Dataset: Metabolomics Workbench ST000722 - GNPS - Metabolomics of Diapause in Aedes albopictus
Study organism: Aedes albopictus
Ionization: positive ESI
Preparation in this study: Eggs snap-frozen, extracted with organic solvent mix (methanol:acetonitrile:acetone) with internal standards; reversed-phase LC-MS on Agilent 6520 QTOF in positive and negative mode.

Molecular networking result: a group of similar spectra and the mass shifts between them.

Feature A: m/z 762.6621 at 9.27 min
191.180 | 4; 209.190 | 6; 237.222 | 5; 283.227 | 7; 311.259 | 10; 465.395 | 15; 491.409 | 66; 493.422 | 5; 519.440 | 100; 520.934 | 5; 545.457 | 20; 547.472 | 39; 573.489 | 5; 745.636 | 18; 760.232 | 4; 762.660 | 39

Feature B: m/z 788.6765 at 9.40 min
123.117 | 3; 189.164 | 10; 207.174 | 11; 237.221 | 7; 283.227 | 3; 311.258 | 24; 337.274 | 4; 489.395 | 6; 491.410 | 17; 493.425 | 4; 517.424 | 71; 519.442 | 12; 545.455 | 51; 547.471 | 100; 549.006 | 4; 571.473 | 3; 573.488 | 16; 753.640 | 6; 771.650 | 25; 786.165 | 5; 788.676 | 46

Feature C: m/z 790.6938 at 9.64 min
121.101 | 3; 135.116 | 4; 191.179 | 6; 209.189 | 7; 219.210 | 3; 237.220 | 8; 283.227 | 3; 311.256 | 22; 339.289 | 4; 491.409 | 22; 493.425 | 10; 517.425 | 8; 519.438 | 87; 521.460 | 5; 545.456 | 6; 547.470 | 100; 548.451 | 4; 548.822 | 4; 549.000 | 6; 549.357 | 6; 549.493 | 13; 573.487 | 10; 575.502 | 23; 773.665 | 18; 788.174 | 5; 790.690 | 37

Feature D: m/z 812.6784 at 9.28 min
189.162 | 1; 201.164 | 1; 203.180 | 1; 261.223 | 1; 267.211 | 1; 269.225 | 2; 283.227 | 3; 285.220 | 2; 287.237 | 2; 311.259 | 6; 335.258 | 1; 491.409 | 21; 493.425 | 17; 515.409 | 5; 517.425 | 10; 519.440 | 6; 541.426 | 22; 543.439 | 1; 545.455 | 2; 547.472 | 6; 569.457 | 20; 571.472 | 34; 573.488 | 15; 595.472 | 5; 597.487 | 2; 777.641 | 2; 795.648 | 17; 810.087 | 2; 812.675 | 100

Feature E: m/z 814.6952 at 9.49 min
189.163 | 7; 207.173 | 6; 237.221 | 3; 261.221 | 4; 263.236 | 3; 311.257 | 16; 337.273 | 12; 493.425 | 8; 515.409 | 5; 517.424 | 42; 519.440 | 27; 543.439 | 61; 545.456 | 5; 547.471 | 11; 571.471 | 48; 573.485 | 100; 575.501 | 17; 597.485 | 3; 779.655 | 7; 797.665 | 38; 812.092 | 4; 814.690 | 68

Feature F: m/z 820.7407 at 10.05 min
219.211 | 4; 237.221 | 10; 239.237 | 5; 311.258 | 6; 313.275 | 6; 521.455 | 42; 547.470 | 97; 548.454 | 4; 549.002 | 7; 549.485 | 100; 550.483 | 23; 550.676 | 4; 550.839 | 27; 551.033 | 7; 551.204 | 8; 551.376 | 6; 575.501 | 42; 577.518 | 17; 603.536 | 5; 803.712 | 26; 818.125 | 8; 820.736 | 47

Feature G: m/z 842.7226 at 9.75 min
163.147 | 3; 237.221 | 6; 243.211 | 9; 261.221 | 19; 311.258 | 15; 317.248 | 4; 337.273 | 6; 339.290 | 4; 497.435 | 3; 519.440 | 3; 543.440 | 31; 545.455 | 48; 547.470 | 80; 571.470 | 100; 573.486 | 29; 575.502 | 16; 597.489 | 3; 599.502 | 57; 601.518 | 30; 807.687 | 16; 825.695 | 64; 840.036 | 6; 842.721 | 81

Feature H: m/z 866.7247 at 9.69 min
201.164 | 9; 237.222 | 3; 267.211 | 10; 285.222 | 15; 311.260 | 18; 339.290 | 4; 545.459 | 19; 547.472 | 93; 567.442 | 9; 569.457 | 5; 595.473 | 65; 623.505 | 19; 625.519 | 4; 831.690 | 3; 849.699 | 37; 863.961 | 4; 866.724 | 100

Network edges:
C - B: 2.017 (+H2)
C - A: 28.032 (+C2H4)
F - C: 30.047 (+C2H6)
E - B: 26.019 (+C2H2)
H - B: 78.048 (+C6H6)
G - B: 54.046 (+C4H6)
D - B: 24.002 (+C2)

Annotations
C: triacylglycerol; TG 46:3; C49H88O6; [M+NH4]+.
B: Fragments: 547.471 C35H63O4+, 517.424 C33H57O4+. triacylglycerol; TG 46:4; C49H86O6; [M+NH4]+. Sum composition; the individual chains are not resolved.
A: triacylglycerol; TG 44:3; C47H84O6; [M+NH4]+.
F: Composition C51H98NO6+; not identified further. Likely class: Glycerolipids.
E: [M+NH4]+ of TG 48:5, C51H88O6 (rule-based lipid annotation).
H: Composition C55H96NO6+; not identified further. Likely class: Glycerolipids.
G: [M+NH4]+ of TG 50:5, C53H92O6 (rule-based lipid annotation).
D: Fragment formulas: 571.472 C37H63O4+, 541.426 C35H57O4+. [M+NH4]+ of TG 48:6, C51H86O6 (rule-based lipid annotation).
